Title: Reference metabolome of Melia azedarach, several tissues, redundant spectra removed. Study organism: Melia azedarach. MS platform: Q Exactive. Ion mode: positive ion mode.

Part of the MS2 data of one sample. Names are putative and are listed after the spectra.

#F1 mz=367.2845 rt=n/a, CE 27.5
55.0551 32
67.0551 44 C5H7+
69.0708 23 C5H9+
79.0550 39 C6H7+
81.0706 100 C6H9+
91.0549 27 C7H7+
93.0705 83 C7H9+
95.0862 100 C7H11+
97.1018 15 C7H13+
105.0704 60 C8H9+
107.0860 76 C8H11+
109.1015 49 C8H13+
115.0759 19
119.0859 48 C9H11+
121.1015 74 C9H13+
123.1172 36 C9H15+
131.0859 21 C10H11+
133.1012 35 C10H13+
135.1172 48 C10H15+
145.1013 26 C11H13+
147.1173 32 C11H15+
149.1327 98 C11H17+
159.1168 21 C12H15+
161.1329 37 C12H17+
163.1485 15 C12H19+
175.1483 47 C13H19+
185.1331 20 C14H17+
203.1792 26 C15H23+
221.1539 15 C14H21O2+
235.1697 24 C15H23O2+
273.2213 14
281.2257 14
299.2369 17
305.2471 14
317.2478 81
331.2634 88 C22H35O2+
#F2 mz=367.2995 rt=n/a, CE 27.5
67.0550 9 C5H7+
69.0707 6 C5H9+
79.0549 7 C6H7+
81.0706 17 C6H9+
91.0545 6 C7H7+
93.0704 17 C7H9+
95.0861 20 C7H11+
105.0703 30 C8H9+
107.0860 25 C8H11+
109.1016 17 C8H13+
119.0859 28 C9H11+
121.1014 17 C9H13+
123.1170 9 C9H15+
131.0856 7 C10H11+
133.1015 14 C10H13+
135.1170 16 C10H15+
145.1013 17 C11H13+
147.1171 33 C11H15+
149.1328 8 C11H17+
159.1172 16 C12H15+
161.1326 20 C12H17+
163.1118 7 C11H15O+
163.1485 5 C12H19+
173.1328 11 C13H17+
175.1488 7 C13H19+
177.1278 6 C12H17O+
187.1485 6 C14H19+
189.1637 8 C14H21+
191.1793 7 C14H23+
205.1590 12 C14H21O+
213.1647 7 C16H21+
215.1794 16 C16H23+
227.1796 5 C17H23+
229.1952 10 C17H25+
349.2897 10 C26H37+
367.2997 100 C26H39O+ (precursor)
#F3 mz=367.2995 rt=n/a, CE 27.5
55.0551 5 C4H7+
67.0551 8 C5H7+
69.0708 6 C5H9+
79.0550 5 C6H7+
81.0706 18 C6H9+
91.0547 6 C7H7+
93.0705 13 C7H9+
95.0861 17 C7H11+
105.0703 31 C8H9+
107.0860 24 C8H11+
109.1015 17 C8H13+
119.0858 25 C9H11+
121.1015 16 C9H13+
123.1171 8 C9H15+
131.0857 6 C10H11+
133.1014 14 C10H13+
135.1168 15 C10H15+
145.1013 13 C11H13+
147.1170 30 C11H15+
149.1327 7 C11H17+
157.1015 4 C12H13+
159.1170 16 C12H15+
161.1326 18 C12H17+
163.1119 7 C11H15O+
173.1329 10 C13H17+
175.1485 5 C13H19+
177.1277 4 C12H17O+
187.1486 6 C14H19+
189.1641 5 C14H21+
205.1589 9 C14H21O+
213.1639 7 C16H21+
215.1797 15 C16H23+
227.1803 5 C17H23+
229.1956 10 C17H25+
349.2888 11 C26H37+
367.2997 100 C26H39O+ (precursor)
#F4 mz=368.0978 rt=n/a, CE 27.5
85.0290 6 C4H5O2+
132.0445 6 C8H6NO+
178.0500 60 C9H8NO3+
206.0449 100 C10H8NO4+
#F5 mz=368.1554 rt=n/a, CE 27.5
53.0393 6 C4H5+
55.0186 7 C3H3O+
57.0342 8 C3H5O+
61.0291 8 C2H5O2+
62.0608 6
69.0343 38 C4H5O+
71.0498 6 C4H7O+
73.0291 8 C3H5O2+
81.0342 19 C5H5O+
85.0291 100 C4H5O2+
85.0655 10 C5H9O+
87.0083 46 C3H3O3+
97.0290 49 C5H5O2+
99.0446 13 C5H7O2+
105.0188 81 C3H5O4+
109.0289 20 C6H5O2+
127.0392 67 C6H7O3+
145.0496 47 C6H9O4+
145.0840 4
153.0912 6 C9H13O2+
159.0289 11 C6H7O5+
171.1018 7 C9H15O3+
178.0499 27 C9H8NO3+
188.0709 7 C11H10NO2+
189.0741 4
206.0450 47
206.0807 16 C11H12NO3+
211.0963 4 C11H15O4+
230.1008 6
231.0497 25
249.0608 11 C9H13O8+
350.1430 10
#F6 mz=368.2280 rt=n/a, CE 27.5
55.0551 10 C4H7+
67.0550 9 C5H7+
69.0343 13 C4H5O+
69.0707 10 C5H9+
70.0095 8
70.0133 9
71.0499 19 C4H7O+
79.0552 10 C6H7+
81.0342 8 C5H5O+
81.0706 35 C6H9+
83.0499 9 C5H7O+
85.0290 29 C4H5O2+
93.0706 18 C7H9+
97.0288 17 C5H5O2+
97.0654 8 C6H9O+
99.0448 13 C5H7O2+
103.0395 16 C4H7O3+
107.0859 15 C8H11+
127.0393 27 C6H7O3+
128.0428 11
135.1169 23 C10H15+
136.0758 11
145.0500 22 C6H9O4+
146.0526 7
153.1275 100 C10H17O+
164.0716 22 C9H10NO2+
166.0864 9 C9H12NO2+
170.1263 7
171.1019 14 C9H15O3+
182.0815 21 C9H12NO3+
189.1116 8
206.0403 8
272.1101 21
300.1059 10
318.1164 13
336.1267 11
#F7 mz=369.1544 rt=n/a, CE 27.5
53.0395 5 C4H5+
69.0343 19 C4H5O+
71.0499 20 C4H7O+
79.0548 6 C6H7+
81.0342 40 C5H5O+
81.0706 7 C6H9+
85.0292 11 C4H5O2+
91.0549 13 C7H7+
93.0704 9 C7H9+
95.0860 6 C7H11+
97.0290 7 C5H5O2+
99.0446 50 C5H7O2+
105.0704 97 C8H9+
107.0861 7 C8H11+
109.0288 13 C6H5O2+
109.0651 4 C7H9O+
119.0860 8 C9H11+
121.0654 8 C8H9O+
123.0808 9 C8H11O+
127.0393 4 C6H7O3+
131.0858 5 C10H11+
133.0650 9 C9H9O+
133.1013 64 C10H13+
143.0856 6 C11H11+
145.1017 4 C11H13+
146.0727 5
151.0760 5 C9H11O2+
161.0963 100 C11H13O+
163.1119 21 C11H15O+
179.1068 40 C11H15O2+
189.0911 14 C12H13O2+
207.1011 9
351.1440 34 C18H23O7+
369.1556 10 C18H25O8+ (precursor)
#F8 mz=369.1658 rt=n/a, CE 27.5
110.0606 8 C6H8NO+
126.0549 5 C6H8NO2+
136.0758 57 C8H10NO+
145.0288 4 C9H5O2+
152.0707 14 C8H10NO2+
164.0707 100 C9H10NO2+
177.0547 7 C10H9O3+
182.0813 91 C9H12NO3+
194.0815 10 C10H12NO3+
212.0918 4 C10H14NO4+
333.1445 7 C17H21N2O5+
#F9 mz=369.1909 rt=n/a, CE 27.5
69.0344 26 C4H5O+
81.0342 11 C5H5O+
81.0707 11 C6H9+
83.0496 9 C5H7O+
85.0291 87 C4H5O2+
91.0547 9 C7H7+
93.0706 11 C7H9+
95.0496 8 C6H7O+
97.0289 19 C5H5O2+
105.0705 18 C8H9+
107.0859 10 C8H11+
109.0287 10 C6H5O2+
109.0650 9 C7H9O+
119.0860 19 C9H11+
121.0650 10 C8H9O+
121.1014 10 C9H13+
123.1172 36 C9H15+
127.0393 11 C6H7O3+
133.1012 14 C10H13+
135.0807 7 C9H11O+
137.0960 8 C9H13O+
145.0496 10 C6H9O4+
145.1014 14 C11H13+
147.0804 7 C10H11O+
147.1169 16 C11H15+
149.0962 53 C10H13O+
151.1118 33 C10H15O+
161.0963 11 C11H13O+
163.1119 30 C11H15O+
171.1166 11 C13H15+
174.1034 9
179.1064 9 C11H15O2+
189.1275 65 C13H17O+
191.1431 52 C13H19O+
207.1380 100 C13H19O2+
369.1925 11 C19H29O7+ (precursor)
#F10 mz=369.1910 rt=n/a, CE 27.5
67.0551 11 C5H7+
69.0343 34 C4H5O+
81.0341 11 C5H5O+
81.0706 12 C6H9+
85.0291 66 C4H5O2+
91.0548 10 C7H7+
93.0706 12 C7H9+
95.0861 22 C7H11+
97.0289 23 C5H5O2+
99.0449 11 C5H7O2+
105.0704 20 C8H9+
107.0858 13 C8H11+
109.0289 10 C6H5O2+
109.1015 14 C8H13+
119.0860 21 C9H11+
121.1014 12 C9H13+
123.0808 12 C8H11O+
123.1172 28 C9H15+
127.0394 16 C6H7O3+
133.1017 10 C10H13+
145.0498 11 C6H9O4+
145.1017 12 C11H13+
147.0804 10 C10H11O+
147.1170 18 C11H15+
149.0963 38 C10H13O+
151.1120 28 C10H15O+
161.0967 11 C11H13O+
163.0390 11 C9H7O3+
163.1120 24 C11H15O+
171.1171 10 C13H15+
177.0549 14 C10H9O3+
189.1275 48 C13H17O+
191.1432 44 C13H19O+
207.1382 100 C13H19O2+
351.1822 20 C19H27O6+
369.1917 25 C19H29O7+ (precursor)
#F11 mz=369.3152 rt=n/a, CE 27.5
55.0550 8 C4H7+
67.0551 9 C5H7+
69.0706 12 C5H9+
79.0550 9 C6H7+
81.0706 23 C6H9+
91.0547 9 C7H7+
93.0704 26 C7H9+
95.0861 32 C7H11+
105.0704 44 C8H9+
107.0860 34 C8H11+
109.1017 23 C8H13+
119.0858 34 C9H11+
121.1015 25 C9H13+
123.1171 15 C9H15+
131.0856 7 C10H11+
133.1015 21 C10H13+
135.1169 25 C10H15+
145.1013 18 C11H13+
147.1169 36 C11H15+
149.1325 9 C11H17+
157.1013 7 C12H13+
159.1169 23 C12H15+
161.1325 34 C12H17+
173.1325 12 C13H17+
175.1483 13 C13H19+
179.1429 7 C12H19O+
187.1480 8 C14H19+
189.1638 21 C14H21+
191.1797 10 C14H23+
207.1743 9 C14H23O+
213.1638 9 C16H21+
215.1797 28 C16H23+
227.1788 10
229.1951 17 C17H25+
351.3049 48 C26H39+
369.3154 100 C26H41O+ (precursor)
#F12 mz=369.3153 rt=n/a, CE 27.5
67.0551 8 C5H7+
69.0707 9 C5H9+
79.0550 7 C6H7+
81.0706 23 C6H9+
91.0549 8 C7H7+
93.0705 23 C7H9+
95.0861 29 C7H11+
105.0704 34 C8H9+
107.0860 30 C8H11+
109.1016 20 C8H13+
119.0860 30 C9H11+
121.1015 24 C9H13+
123.1172 12 C9H15+
131.0858 7 C10H11+
133.1013 17 C10H13+
135.1170 21 C10H15+
145.1013 16 C11H13+
147.1170 32 C11H15+
149.1328 10 C11H17+
159.1171 20 C12H15+
161.1326 26 C12H17+
163.1481 6 C12H19+
173.1330 10 C13H17+
175.1483 14 C13H19+
187.1481 8 C14H19+
189.1638 17 C14H21+
191.1797 10 C14H23+
201.1639 6 C15H21+
207.1747 8 C14H23O+
213.1639 8
215.1797 22 C16H23+
227.1792 11
229.1953 16 C17H25+
241.1959 6
351.3047 47 C26H39+
369.3154 100 C26H41O+ (precursor)

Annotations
F1 (367.2845): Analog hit: 11-deoxy Prostaglandin F1-beta | CCCCCC(O)C=CC1CCC(O)C1CCCCCCC(=O)O | [M+H]+ | delta +26.0157 | +C2H2. That gives C22H38O4 ([M+H]+). Reads as C2H2 more (two carbons and a double bond). Treat the relationship as a lead only.
F2 (367.2995): Tentative composition C26H39O+.
F3 (367.2995): Tentative composition C26H39O+.
F4 (368.0978): Ion formula C16H18NO9+; adduct and structure open.
F5 (368.1554): Ion formula C14H26NO10+; adduct and structure open.
F6 (368.2280): Ion formula C16H34NO8+; adduct and structure open.
F7 (369.1544): Ion formula C18H25O8+; adduct and structure open.
F8 (369.1658): Formula C17H24N2O7 ([M+H]+), rings plus double bonds: 7. No structure assigned.
F9 (369.1909): Ion formula C19H29O7+; adduct and structure open.
F10 (369.1910): Ion formula C19H29O7+; adduct and structure open.
F11 (369.3152): Ion formula C26H41O+; adduct and structure open.
F12 (369.3153): Level 3: related to the [M+H-2H2O]+ ion of Protopanaxadiol, CC(C)=CCCC(C)(O)C1CCC2(C)C1C(O)CC1C3(C)CCC(O)C(C)(C)C3CCC12C, with -C4H8 (-56.0626 Da). That gives C26H41O+. Treat the relationship as a lead only.
